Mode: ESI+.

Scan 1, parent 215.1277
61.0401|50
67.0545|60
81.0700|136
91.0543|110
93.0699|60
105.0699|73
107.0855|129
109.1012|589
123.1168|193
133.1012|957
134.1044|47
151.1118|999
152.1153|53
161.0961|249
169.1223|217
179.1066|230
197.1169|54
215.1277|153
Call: Ion formula C11H19O4+; adduct and structure open. Confidence 1.00. Observed at 3.3 min.
Peak assignments: m/z 215.1277 C11H19O4+ (precursor) | m/z 197.1169 C11H17O3+ loss of H2O | m/z 179.1066 C11H15O2+ loss of 2 H2O | m/z 169.1223 C10H17O2+ loss of CH2O2 | m/z 161.0961 C11H13O+ loss of 3 H2O | m/z 151.1118 C10H15O+ loss of CH2O2 + H2O | m/z 133.1012 C10H13+ loss of CH6O4 | m/z 123.1168 C9H15+ loss of C2H4O4 | m/z 109.1012 C8H13+ | m/z 107.0855 C8H11+ | m/z 105.0699 C8H9+ | m/z 93.0699 C7H9+ | m/z 91.0543 C7H7+ | m/z 81.0700 C6H9+ | m/z 67.0545 C5H7+

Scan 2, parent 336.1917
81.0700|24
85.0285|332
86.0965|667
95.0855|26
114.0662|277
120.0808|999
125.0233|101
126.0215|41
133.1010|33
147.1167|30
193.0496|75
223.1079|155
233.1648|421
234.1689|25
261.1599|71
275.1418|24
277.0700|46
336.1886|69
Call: Likely formula C17H25N3O4 ([M+H]+, ion C17H26N3O4+). Class: Polypeptides. Confidence 0.96. Observed at 3.0 min.
Ranked candidates for C17H25N3O4 [M+H]+: Ile-Phe-Gly, CCC(C)C(N)C(=O)NC(Cc1ccccc1)C(=O)NCC(=O)O 0.48 | other 0.52
Peak assignments: m/z 336.1886 C17H26N3O4+ (precursor) | m/z 261.1599 C15H21N2O2+ loss of C2H5NO2 | m/z 233.1648 C14H21N2O+ | m/z 223.1079 C11H15N2O3+ | m/z 193.0496 C10H9O4+ | m/z 125.0233 C6H5O3+ | m/z 120.0808 C8H10N+ | m/z 114.0662 C4H8N3O+ | m/z 86.0965 C5H12N+ | m/z 85.0285 C4H5O2+

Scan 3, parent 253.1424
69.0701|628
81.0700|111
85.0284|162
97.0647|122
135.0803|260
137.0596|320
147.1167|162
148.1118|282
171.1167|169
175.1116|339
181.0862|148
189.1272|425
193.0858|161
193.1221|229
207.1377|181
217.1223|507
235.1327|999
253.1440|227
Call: Ion formula C14H21O4+; adduct and structure open. Confidence 1.00. Observed at 3.3 min.
Peak assignments: m/z 253.1440 C14H21O4+ (precursor) | m/z 235.1327 C14H19O3+ loss of H2O | m/z 217.1223 C14H17O2+ loss of 2 H2O | m/z 207.1377 C13H19O2+ loss of CH2O2 | m/z 193.1221 C12H17O2+ loss of C2H4O2 | m/z 193.0858 C11H13O3+ loss of C3H8O | m/z 189.1272 C13H17O+ loss of CH2O2 + H2O | m/z 181.0862 C10H13O3+ loss of C4H8O | m/z 175.1116 C12H15O+ loss of C2H6O3 | m/z 171.1167 C13H15+ loss of CH6O4 | m/z 147.1167 C11H15+ | m/z 137.0596 C8H9O2+ | m/z 135.0803 C9H11O+ | m/z 97.0647 C6H9O+ | m/z 85.0284 C4H5O2+ | m/z 81.0700 C6H9+ | m/z 69.0701 C5H9+

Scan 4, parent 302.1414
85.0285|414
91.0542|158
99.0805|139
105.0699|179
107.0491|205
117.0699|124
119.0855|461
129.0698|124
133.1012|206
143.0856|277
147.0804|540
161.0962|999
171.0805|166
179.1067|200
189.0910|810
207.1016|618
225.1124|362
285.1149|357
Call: Ion formula C14H24NO4S+; adduct and structure open. Confidence 0.92. Observed at 3.0 min.
Peak assignments: m/z 285.1149 C14H21O4S+ loss of NH3 | m/z 225.1124 C12H17O4+ loss of C2H7NS | m/z 207.1016 C12H15O3+ loss of C2H9NOS | m/z 189.0910 C12H13O2+ | m/z 179.1067 C11H15O2+ | m/z 171.0805 C12H11O+ | m/z 161.0962 C11H13O+ | m/z 147.0804 C10H11O+ | m/z 143.0856 C11H11+ | m/z 133.1012 C10H13+ | m/z 129.0698 C10H9+ | m/z 119.0855 C9H11+ | m/z 117.0699 C9H9+ | m/z 107.0491 C7H7O+ | m/z 105.0699 C8H9+ | m/z 99.0805 C6H11O+ | m/z 91.0542 C7H7+ | m/z 85.0285 C4H5O2+

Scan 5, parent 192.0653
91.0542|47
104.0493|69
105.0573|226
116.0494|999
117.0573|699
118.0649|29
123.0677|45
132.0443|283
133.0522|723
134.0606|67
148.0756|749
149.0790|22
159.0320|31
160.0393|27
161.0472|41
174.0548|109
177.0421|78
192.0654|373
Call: Ion formula C10H10NO3+; adduct and structure open. Class: Indoles and derivatives. Confidence 1.00. Observed at 3.3 min.
Peak assignments: m/z 192.0654 C10H10NO3+ (precursor) | m/z 174.0548 C10H8NO2+ loss of H2O | m/z 148.0756 C9H10NO+ loss of CO2 | m/z 134.0606 C8H8NO+ loss of C2H2O2 | m/z 133.0522 C8H7NO+• | m/z 132.0443 C8H6NO+ loss of C2H4O2 | m/z 117.0573 C8H7N+• | m/z 116.0494 C8H6N+ loss of C2H4O3 | m/z 105.0573 C7H7N+• | m/z 104.0493 C7H6N+ loss of C3H4O3 | m/z 91.0542 C7H7+

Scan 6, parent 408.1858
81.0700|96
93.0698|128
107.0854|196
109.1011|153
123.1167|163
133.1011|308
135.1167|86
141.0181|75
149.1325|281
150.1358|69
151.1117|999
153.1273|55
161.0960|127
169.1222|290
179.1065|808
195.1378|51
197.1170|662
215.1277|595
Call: Likely formula C17H26O10 ([M+NH4]+, ion C17H30NO10+). Confidence 0.96. Observed at 3.3 min.
Peak assignments: m/z 215.1277 C11H19O4+ | m/z 197.1170 C11H17O3+ | m/z 195.1378 C12H19O2+ | m/z 179.1065 C11H15O2+ | m/z 169.1222 C10H17O2+ | m/z 161.0960 C11H13O+ | m/z 153.1273 C10H17O+ | m/z 151.1117 C10H15O+ | m/z 149.1325 C11H17+ | m/z 141.0181 C6H5O4+ | m/z 135.1167 C10H15+ | m/z 133.1011 C10H13+ | m/z 123.1167 C9H15+ | m/z 109.1011 C8H13+ | m/z 107.0854 C8H11+ | m/z 93.0698 C7H9+ | m/z 81.0700 C6H9+

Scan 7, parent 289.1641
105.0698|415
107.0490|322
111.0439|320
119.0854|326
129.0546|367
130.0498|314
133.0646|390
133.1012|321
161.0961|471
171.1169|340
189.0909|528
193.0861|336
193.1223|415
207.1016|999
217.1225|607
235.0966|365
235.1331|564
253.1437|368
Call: Likely formula C14H24O6 ([M+H]+, ion C14H25O6+). Confidence 0.90. Observed at 3.1 min.
Peak assignments: m/z 253.1437 C14H21O4+ loss of 2 H2O | m/z 235.1331 C14H19O3+ loss of 3 H2O | m/z 217.1225 C14H17O2+ loss of H8O4 | m/z 207.1016 C12H15O3+ loss of C2H10O3 | m/z 193.1223 C12H17O2+ loss of C2H8O4 | m/z 193.0861 C11H13O3+ loss of C3H12O3 | m/z 189.0909 C12H13O2+ | m/z 171.1169 C13H15+ | m/z 161.0961 C11H13O+ | m/z 133.1012 C10H13+ | m/z 133.0646 C9H9O+ | m/z 129.0546 C6H9O3+ | m/z 119.0854 C9H11+ | m/z 111.0439 C6H7O2+ | m/z 107.0490 C7H7O+ | m/z 105.0698 C8H9+

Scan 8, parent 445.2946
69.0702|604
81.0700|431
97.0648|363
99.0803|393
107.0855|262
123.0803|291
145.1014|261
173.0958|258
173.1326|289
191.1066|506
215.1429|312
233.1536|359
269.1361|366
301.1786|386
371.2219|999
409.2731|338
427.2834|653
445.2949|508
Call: Ion formula C27H41O5+; adduct and structure open. Confidence 1.00. Observed at 3.1 min.
Peak assignments: m/z 445.2949 C27H41O5+ (precursor) | m/z 427.2834 C27H39O4+ loss of H2O | m/z 409.2731 C27H37O3+ loss of 2 H2O | m/z 371.2219 C23H31O4+ loss of C4H10O | m/z 301.1786 C19H25O3+ | m/z 233.1536 C15H21O2+ | m/z 215.1429 C15H19O+ | m/z 191.1066 C12H15O2+ | m/z 173.1326 C13H17+ | m/z 173.0958 C12H13O+ | m/z 145.1014 C11H13+ | m/z 123.0803 C8H11O+ | m/z 107.0855 C8H11+ | m/z 99.0803 C6H11O+ | m/z 97.0648 C6H9O+ | m/z 81.0700 C6H9+ | m/z 69.0702 C5H9+

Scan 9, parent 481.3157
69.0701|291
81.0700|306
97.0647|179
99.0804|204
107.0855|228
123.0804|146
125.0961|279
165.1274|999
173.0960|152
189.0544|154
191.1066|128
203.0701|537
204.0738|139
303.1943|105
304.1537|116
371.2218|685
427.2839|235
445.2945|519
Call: Ion formula C27H45O7+; adduct and structure open. Class: Steroids and steroid derivatives. Confidence 1.00. Observed at 3.1 min.
Ranked candidates for C27H44O7 [M+H]+: Ecdysterone, CC(C)(O)CCC(O)C(C)(O)C1CCC2(O)C3=CC(=O)C4CC(O)C(O)CC4(C)C3CCC12C 0.12 | other 0.88
Peak assignments: m/z 445.2945 C27H41O5+ loss of 2 H2O | m/z 427.2839 C27H39O4+ loss of 3 H2O | m/z 303.1943 C19H27O3+ | m/z 203.0701 C12H11O3+ | m/z 191.1066 C12H15O2+ | m/z 189.0544 C11H9O3+ | m/z 173.0960 C12H13O+ | m/z 165.1274 C11H17O+ | m/z 125.0961 C8H13O+ | m/z 123.0804 C8H11O+ | m/z 107.0855 C8H11+ | m/z 99.0804 C6H11O+ | m/z 97.0647 C6H9O+ | m/z 81.0700 C6H9+ | m/z 69.0701 C5H9+

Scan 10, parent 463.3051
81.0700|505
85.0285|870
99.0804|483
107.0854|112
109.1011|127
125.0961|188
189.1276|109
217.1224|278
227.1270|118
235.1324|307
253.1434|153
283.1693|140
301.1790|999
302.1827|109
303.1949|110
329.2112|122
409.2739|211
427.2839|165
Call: Ion formula C27H43O6+; adduct and structure open. Class: Steroids and steroid derivatives. Confidence 1.00. Observed at 3.1 min.
Peak assignments: m/z 427.2839 C27H39O4+ loss of 2 H2O | m/z 409.2739 C27H37O3+ loss of 3 H2O | m/z 329.2112 C21H29O3+ | m/z 303.1949 C19H27O3+ | m/z 301.1790 C19H25O3+ | m/z 253.1434 C14H21O4+ | m/z 235.1324 C14H19O3+ | m/z 227.1270 C12H19O4+ | m/z 217.1224 C14H17O2+ | m/z 189.1276 C13H17O+ | m/z 125.0961 C8H13O+ | m/z 109.1011 C8H13+ | m/z 107.0854 C8H11+ | m/z 99.0804 C6H11O+ | m/z 85.0285 C4H5O2+ | m/z 81.0700 C6H9+

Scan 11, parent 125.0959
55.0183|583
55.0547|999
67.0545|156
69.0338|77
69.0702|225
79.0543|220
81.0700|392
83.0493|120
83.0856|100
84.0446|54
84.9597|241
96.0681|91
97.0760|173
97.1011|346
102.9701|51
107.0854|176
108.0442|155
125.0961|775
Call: Ion formula C8H13O+; adduct and structure open. Confidence 1.00. Observed at 3.2 min.
Peak assignments: m/z 125.0961 C8H13O+ (precursor) | m/z 107.0854 C8H11+ loss of H2O | m/z 97.1011 C7H13+ loss of CO | m/z 83.0856 C6H11+ loss of C2H2O | m/z 83.0493 C5H7O+ loss of C3H6 | m/z 81.0700 C6H9+ loss of C2H4O | m/z 79.0543 C6H7+ loss of C2H6O | m/z 69.0702 C5H9+ loss of C3H4O | m/z 69.0338 C4H5O+ loss of C4H8 | m/z 67.0545 C5H7+ loss of C3H6O | m/z 55.0547 C4H7+ loss of C4H6O | m/z 55.0183 C3H3O+ loss of C5H10

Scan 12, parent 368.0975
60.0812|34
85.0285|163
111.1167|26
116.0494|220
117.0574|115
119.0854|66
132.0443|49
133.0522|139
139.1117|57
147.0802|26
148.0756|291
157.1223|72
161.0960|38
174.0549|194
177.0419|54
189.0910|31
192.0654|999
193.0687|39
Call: Ion formula C16H18NO9+; adduct and structure open. Confidence 1.00. Observed at 3.3 min.
Peak assignments: m/z 192.0654 C10H10NO3+ | m/z 174.0549 C10H8NO2+ | m/z 148.0756 C9H10NO+ | m/z 133.0522 C8H7NO+• | m/z 132.0443 C8H6NO+ | m/z 119.0854 C9H11+ | m/z 117.0574 C8H7N+• | m/z 116.0494 C8H6N+ | m/z 85.0285 C4H5O2+

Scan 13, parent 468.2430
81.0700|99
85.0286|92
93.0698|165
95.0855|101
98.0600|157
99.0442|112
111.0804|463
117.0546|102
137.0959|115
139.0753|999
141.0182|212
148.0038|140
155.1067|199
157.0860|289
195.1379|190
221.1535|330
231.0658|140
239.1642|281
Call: Likely formula C20H34O11 ([M+NH4]+, ion C20H38NO11+). Confidence 0.95. Observed at 3.2 min.
Peak assignments: m/z 239.1642 C14H23O3+ | m/z 231.0658 C13H11O4+ | m/z 221.1535 C14H21O2+ | m/z 195.1379 C12H19O2+ | m/z 157.0860 C8H13O3+ | m/z 155.1067 C9H15O2+ | m/z 141.0182 C6H5O4+ | m/z 139.0753 C8H11O2+ | m/z 137.0959 C9H13O+ | m/z 117.0546 C5H9O3+ | m/z 111.0804 C7H11O+ | m/z 99.0442 C5H7O2+ | m/z 95.0855 C7H11+ | m/z 93.0698 C7H9+ | m/z 85.0286 C4H5O2+ | m/z 81.0700 C6H9+

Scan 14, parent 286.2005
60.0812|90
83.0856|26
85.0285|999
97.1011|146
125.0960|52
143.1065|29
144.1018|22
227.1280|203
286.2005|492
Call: Ion formula C15H28NO4+; adduct and structure open. Class: Fatty Acyls. Confidence 1.00. Observed at 3.2 min.
Peak assignments: m/z 286.2005 C15H28NO4+ (precursor) | m/z 227.1280 C12H19O4+ loss of C3H9N | m/z 125.0960 C8H13O+ | m/z 97.1011 C7H13+ | m/z 85.0285 C4H5O2+ | m/z 60.0812 C3H10N+

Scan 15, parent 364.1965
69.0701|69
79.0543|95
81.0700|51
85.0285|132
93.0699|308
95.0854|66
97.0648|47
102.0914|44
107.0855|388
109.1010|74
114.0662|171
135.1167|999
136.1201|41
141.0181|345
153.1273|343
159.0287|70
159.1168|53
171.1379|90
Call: Likely formula C16H26O8 ([M+NH4]+, ion C16H30NO8+). Confidence 0.96. Observed at 3.1 min.
Peak assignments: m/z 171.1379 C10H19O2+ | m/z 159.1168 C12H15+ | m/z 159.0287 C6H7O5+ | m/z 153.1273 C10H17O+ | m/z 141.0181 C6H5O4+ | m/z 135.1167 C10H15+ | m/z 109.1010 C8H13+ | m/z 107.0855 C8H11+ | m/z 97.0648 C6H9O+ | m/z 95.0854 C7H11+ | m/z 93.0699 C7H9+ | m/z 85.0285 C4H5O2+ | m/z 81.0700 C6H9+ | m/z 79.0543 C6H7+ | m/z 69.0701 C5H9+

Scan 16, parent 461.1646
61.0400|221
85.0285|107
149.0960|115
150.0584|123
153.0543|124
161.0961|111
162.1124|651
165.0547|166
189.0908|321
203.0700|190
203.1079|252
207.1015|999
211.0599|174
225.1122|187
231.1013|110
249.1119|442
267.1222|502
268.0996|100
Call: Likely formula C20H28O12 ([M+H]+, ion C20H29O12+). Confidence 0.91. Observed at 3.2 min.
Peak assignments: m/z 267.1222 C14H19O5+ | m/z 249.1119 C14H17O4+ | m/z 231.1013 C14H15O3+ | m/z 225.1122 C12H17O4+ | m/z 211.0599 C10H11O5+ | m/z 207.1015 C12H15O3+ | m/z 203.0700 C12H11O3+ | m/z 189.0908 C12H13O2+ | m/z 165.0547 C9H9O3+ | m/z 161.0961 C11H13O+ | m/z 153.0543 C8H9O3+ | m/z 149.0960 C10H13O+ | m/z 85.0285 C4H5O2+

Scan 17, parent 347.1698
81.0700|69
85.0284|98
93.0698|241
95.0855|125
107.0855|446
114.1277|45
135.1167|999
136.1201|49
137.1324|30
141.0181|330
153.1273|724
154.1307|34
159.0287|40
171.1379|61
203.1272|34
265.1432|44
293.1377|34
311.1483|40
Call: Likely formula C16H26O8 ([M+H]+, ion C16H27O8+). Confidence 0.86. Observed at 3.2 min.
Peak assignments: m/z 311.1483 C16H23O6+ loss of 2 H2O | m/z 265.1432 C15H21O4+ loss of CH6O4 | m/z 171.1379 C10H19O2+ | m/z 153.1273 C10H17O+ | m/z 141.0181 C6H5O4+ | m/z 135.1167 C10H15+ | m/z 107.0855 C8H11+ | m/z 95.0855 C7H11+ | m/z 93.0698 C7H9+ | m/z 85.0284 C4H5O2+ | m/z 81.0700 C6H9+

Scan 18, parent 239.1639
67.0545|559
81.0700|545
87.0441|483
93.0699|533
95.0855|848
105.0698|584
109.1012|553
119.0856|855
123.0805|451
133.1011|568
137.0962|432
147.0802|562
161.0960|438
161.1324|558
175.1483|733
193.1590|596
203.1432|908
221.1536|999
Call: Ion formula C14H23O3+; adduct and structure open. May be an in-source fragment. Confidence 1.00. Observed at 3.4 min.
Peak assignments: m/z 221.1536 C14H21O2+ loss of H2O | m/z 203.1432 C14H19O+ loss of 2 H2O | m/z 193.1590 C13H21O+ loss of CH2O2 | m/z 175.1483 C13H19+ loss of CH2O2 + H2O | m/z 161.1324 C12H17+ loss of C2H6O3 | m/z 161.0960 C11H13O+ loss of C3H10O2 | m/z 137.0962 C9H13O+ | m/z 133.1011 C10H13+ | m/z 123.0805 C8H11O+ | m/z 119.0856 C9H11+ | m/z 109.1012 C8H13+ | m/z 105.0698 C8H9+ | m/z 95.0855 C7H11+ | m/z 93.0699 C7H9+ | m/z 87.0441 C4H7O2+ | m/z 81.0700 C6H9+ | m/z 67.0545 C5H7+

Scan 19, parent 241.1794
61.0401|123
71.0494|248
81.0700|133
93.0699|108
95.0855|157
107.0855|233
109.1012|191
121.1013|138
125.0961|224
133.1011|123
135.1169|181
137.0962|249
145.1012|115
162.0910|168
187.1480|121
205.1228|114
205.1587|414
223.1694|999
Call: Ion formula C14H25O3+; adduct and structure open. Confidence 0.99. Observed at 3.3 min.
Peak assignments: m/z 223.1694 C14H23O2+ loss of H2O | m/z 205.1587 C14H21O+ loss of 2 H2O | m/z 187.1480 C14H19+ loss of 3 H2O | m/z 145.1012 C11H13+ loss of C3H12O3 | m/z 137.0962 C9H13O+ | m/z 135.1169 C10H15+ | m/z 125.0961 C8H13O+ | m/z 121.1013 C9H13+ | m/z 109.1012 C8H13+ | m/z 107.0855 C8H11+ | m/z 95.0855 C7H11+ | m/z 93.0699 C7H9+ | m/z 81.0700 C6H9+ | m/z 71.0494 C4H7O+

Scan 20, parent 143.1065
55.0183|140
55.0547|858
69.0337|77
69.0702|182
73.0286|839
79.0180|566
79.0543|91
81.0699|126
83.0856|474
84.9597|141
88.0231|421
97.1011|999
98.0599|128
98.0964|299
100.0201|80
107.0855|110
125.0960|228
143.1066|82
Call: Likely formula C8H14O2 ([M+H]+, ion C8H15O2+). Confidence 0.90. Observed at 3.2 min.
Ranked candidates for C8H14O2 [M+H]+: CCCC1CCCC(=O)O1 0.08 | gamma-Octanolactone, CCCCC1CCC(=O)O1 0.08 | 6,6-dimethyloxepan-2-one, CC1(C)CCCC(=O)OC1 0.03 | other 0.81
Peak assignments: m/z 143.1066 C8H15O2+ (precursor) | m/z 125.0960 C8H13O+ loss of H2O | m/z 107.0855 C8H11+ loss of 2 H2O | m/z 97.1011 C7H13+ loss of CH2O2 | m/z 83.0856 C6H11+ loss of C2H4O2 | m/z 81.0699 C6H9+ loss of C2H6O2 | m/z 79.0543 C6H7+ loss of C2H8O2 | m/z 73.0286 C3H5O2+ loss of C5H10 | m/z 69.0702 C5H9+ loss of C3H6O2 | m/z 69.0337 C4H5O+ loss of C4H10O | m/z 55.0547 C4H7+ loss of C4H8O2 | m/z 55.0183 C3H3O+ loss of C5H12O

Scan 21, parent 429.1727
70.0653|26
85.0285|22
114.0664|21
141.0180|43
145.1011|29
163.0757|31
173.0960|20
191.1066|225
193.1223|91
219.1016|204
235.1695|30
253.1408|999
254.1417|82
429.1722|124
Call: Likely formula C18H30O10 ([M+Na]+, ion C18H30NaO10+). Confidence 0.91. Observed at 3.3 min.
Peak assignments: m/z 429.1722 C18H30NaO10+ (precursor) | m/z 253.1408 C12H22NaO4+ | m/z 219.1016 C13H15O3+ | m/z 193.1223 C12H17O2+ | m/z 191.1066 C12H15O2+ | m/z 141.0180 C6H5O4+

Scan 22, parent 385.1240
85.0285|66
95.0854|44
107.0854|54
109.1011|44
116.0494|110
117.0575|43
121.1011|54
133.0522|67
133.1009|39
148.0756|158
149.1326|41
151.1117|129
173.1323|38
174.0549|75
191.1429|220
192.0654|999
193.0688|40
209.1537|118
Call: Likely formula C16H17NO9 ([M+NH4]+, ion C16H21N2O9+). Class: Organooxygen compounds. Confidence 0.96. Observed at 3.3 min.
Ranked candidates for C16H17NO9 [M+NH4]+: COn1cc(C(=O)OC2OC(C(=O)O)C(O)C(O)C2O)c2ccccc21 (in silico) 0.12 | other 0.88
Peak assignments: m/z 209.1537 C13H21O2+ | m/z 192.0654 C10H10NO3+ | m/z 191.1429 C13H19O+ | m/z 174.0549 C10H8NO2+ | m/z 151.1117 C10H15O+ | m/z 149.1326 C11H17+ | m/z 148.0756 C9H10NO+ | m/z 121.1011 C9H13+ | m/z 116.0494 C8H6N+ | m/z 109.1011 C8H13+ | m/z 107.0854 C8H11+ | m/z 95.0854 C7H11+ | m/z 85.0285 C4H5O2+

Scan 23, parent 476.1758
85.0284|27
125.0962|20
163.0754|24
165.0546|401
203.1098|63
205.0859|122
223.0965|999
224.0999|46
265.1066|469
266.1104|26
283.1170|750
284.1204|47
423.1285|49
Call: Likely formula C20H26O12 ([M+NH4]+, ion C20H30NO12+). Confidence 0.99. Observed at 3.2 min.
Peak assignments: m/z 423.1285 C20H23O10+ loss of 2 H2O + NH3 | m/z 283.1170 C14H19O6+ | m/z 265.1066 C14H17O5+ | m/z 223.0965 C12H15O4+ | m/z 205.0859 C12H13O3+ | m/z 165.0546 C9H9O3+

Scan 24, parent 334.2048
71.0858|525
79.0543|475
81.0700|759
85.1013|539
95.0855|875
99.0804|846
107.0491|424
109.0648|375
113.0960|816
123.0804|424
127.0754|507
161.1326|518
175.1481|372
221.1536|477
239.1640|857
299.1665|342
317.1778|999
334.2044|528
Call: The ion is best explained as C16H32NO4S+. Observed at 3.4 min.
Peak assignments: m/z 334.2044 C16H32NO4S+ (precursor) | m/z 317.1778 C16H29O4S+ loss of NH3 | m/z 299.1665 C16H27O3S+ loss of H2O + NH3 | m/z 239.1640 C14H23O3+ loss of C2H9NOS | m/z 221.1536 C14H21O2+ | m/z 175.1481 C13H19+ | m/z 161.1326 C12H17+ | m/z 127.0754 C7H11O2+ | m/z 123.0804 C8H11O+ | m/z 113.0960 C7H13O+ | m/z 109.0648 C7H9O+ | m/z 107.0491 C7H7O+ | m/z 99.0804 C6H11O+ | m/z 95.0855 C7H11+ | m/z 85.1013 C6H13+ | m/z 81.0700 C6H9+ | m/z 79.0543 C6H7+ | m/z 71.0858 C5H11+

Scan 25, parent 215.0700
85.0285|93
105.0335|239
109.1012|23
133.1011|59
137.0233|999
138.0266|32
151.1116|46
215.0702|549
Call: Ion formula C13H11O3+; adduct and structure open. Class: Benzene and substituted derivatives. Confidence 1.00. Observed at 3.2 min.
Peak assignments: m/z 215.0702 C13H11O3+ (precursor) | m/z 137.0233 C7H5O3+ loss of C6H6 | m/z 105.0335 C7H5O+ | m/z 85.0285 C4H5O2+

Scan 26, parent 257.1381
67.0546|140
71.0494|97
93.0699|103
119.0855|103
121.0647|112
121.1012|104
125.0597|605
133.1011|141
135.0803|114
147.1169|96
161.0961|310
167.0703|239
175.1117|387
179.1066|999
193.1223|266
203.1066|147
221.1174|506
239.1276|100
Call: Ion formula C13H21O5+; adduct and structure open. Confidence 0.99. Observed at 3.3 min.
Peak assignments: m/z 239.1276 C13H19O4+ loss of H2O | m/z 221.1174 C13H17O3+ loss of 2 H2O | m/z 203.1066 C13H15O2+ loss of 3 H2O | m/z 193.1223 C12H17O2+ loss of CH2O2 + H2O | m/z 179.1066 C11H15O2+ loss of C2H6O3 | m/z 175.1117 C12H15O+ loss of CH6O4 | m/z 167.0703 C9H11O3+ loss of C4H10O2 | m/z 161.0961 C11H13O+ loss of C2H8O4 | m/z 147.1169 C11H15+ | m/z 135.0803 C9H11O+ | m/z 133.1011 C10H13+ | m/z 125.0597 C7H9O2+ | m/z 121.1012 C9H13+ | m/z 121.0647 C8H9O+ | m/z 119.0855 C9H11+ | m/z 93.0699 C7H9+ | m/z 71.0494 C4H7O+ | m/z 67.0546 C5H7+

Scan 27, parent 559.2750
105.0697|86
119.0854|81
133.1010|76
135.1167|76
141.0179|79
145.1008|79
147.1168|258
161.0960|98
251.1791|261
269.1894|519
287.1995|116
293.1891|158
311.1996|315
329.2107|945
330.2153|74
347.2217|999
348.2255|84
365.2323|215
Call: Likely formula C27H42O12 ([M+H]+, ion C27H43O12+). Class: Steroids and steroid derivatives. Confidence 0.94. Observed at 3.1 min.
Peak assignments: m/z 365.2323 C21H33O5+ | m/z 347.2217 C21H31O4+ | m/z 329.2107 C21H29O3+ | m/z 293.1891 C21H25O+ | m/z 287.1995 C19H27O2+ | m/z 269.1894 C19H25O+ | m/z 251.1791 C19H23+ | m/z 161.0960 C11H13O+ | m/z 147.1168 C11H15+ | m/z 145.1008 C11H13+ | m/z 141.0179 C6H5O4+ | m/z 135.1167 C10H15+ | m/z 133.1010 C10H13+ | m/z 119.0854 C9H11+ | m/z 105.0697 C8H9+

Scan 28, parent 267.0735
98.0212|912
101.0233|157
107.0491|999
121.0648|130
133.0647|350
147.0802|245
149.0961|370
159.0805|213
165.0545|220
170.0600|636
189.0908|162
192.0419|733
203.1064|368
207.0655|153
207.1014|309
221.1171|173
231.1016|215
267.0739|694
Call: Likely formula C13H12N2O3 ([M+Na]+, ion C13H12N2NaO3+). Confidence 0.94. Observed at 3.1 min.
Ranked candidates for C13H12N2O3 [M+Na]+: Indolyl-3-acryloylglycine, O=C(O)CNC(=O)C=Cc1c[nH]c2ccccc12 0.18 | 2-[3-(1H-indol-2-yl)prop-2-enoylamino]acetic acid, O=C(O)CNC(=O)C=Cc1cc2ccccc2[nH]1 0.18 | other 0.64
Peak assignments: m/z 267.0739 C13H12N2NaO3+ (precursor) | m/z 207.0655 C12H10NNaO+• | m/z 192.0419 C11H7NNaO+ loss of C2H5NO2 | m/z 170.0600 C11H8NO+ loss of C2H4NNaO2 | m/z 165.0545 C9H9O3+ | m/z 159.0805 C11H11O+ | m/z 147.0802 C10H11O+ | m/z 133.0647 C9H9O+ | m/z 121.0648 C8H9O+ | m/z 107.0491 C7H7O+ | m/z 101.0233 C4H5O3+ | m/z 98.0212 C2H5NNaO2+

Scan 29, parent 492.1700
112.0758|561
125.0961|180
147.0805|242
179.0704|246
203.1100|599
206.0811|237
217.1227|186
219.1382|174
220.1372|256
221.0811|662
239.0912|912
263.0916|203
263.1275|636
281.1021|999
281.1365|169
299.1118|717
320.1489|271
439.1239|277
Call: Ion formula C20H30NO13+; adduct and structure open. Confidence 0.98. Observed at 3.3 min.
Peak assignments: m/z 439.1239 C20H23O11+ loss of 2 H2O + NH3 | m/z 320.1489 C17H22NO5+ | m/z 299.1118 C14H19O7+ | m/z 281.1021 C14H17O6+ | m/z 263.1275 C15H19O4+ | m/z 263.0916 C14H15O5+ | m/z 239.0912 C12H15O5+ | m/z 221.0811 C12H13O4+ | m/z 219.1382 C14H19O2+ | m/z 217.1227 C14H17O2+ | m/z 206.0811 C11H12NO3+ | m/z 179.0704 C10H11O3+ | m/z 147.0805 C10H11O+ | m/z 125.0961 C8H13O+

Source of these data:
Sample origin: Homo sapiens
MS platform: Q Exactive
Preparation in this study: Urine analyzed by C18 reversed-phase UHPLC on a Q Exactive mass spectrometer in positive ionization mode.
Clinical group: healthy
Material: urine
Method: C18 RP-UHPLC positive mode, Q Exactive
Project: SEED Grants - - Urine
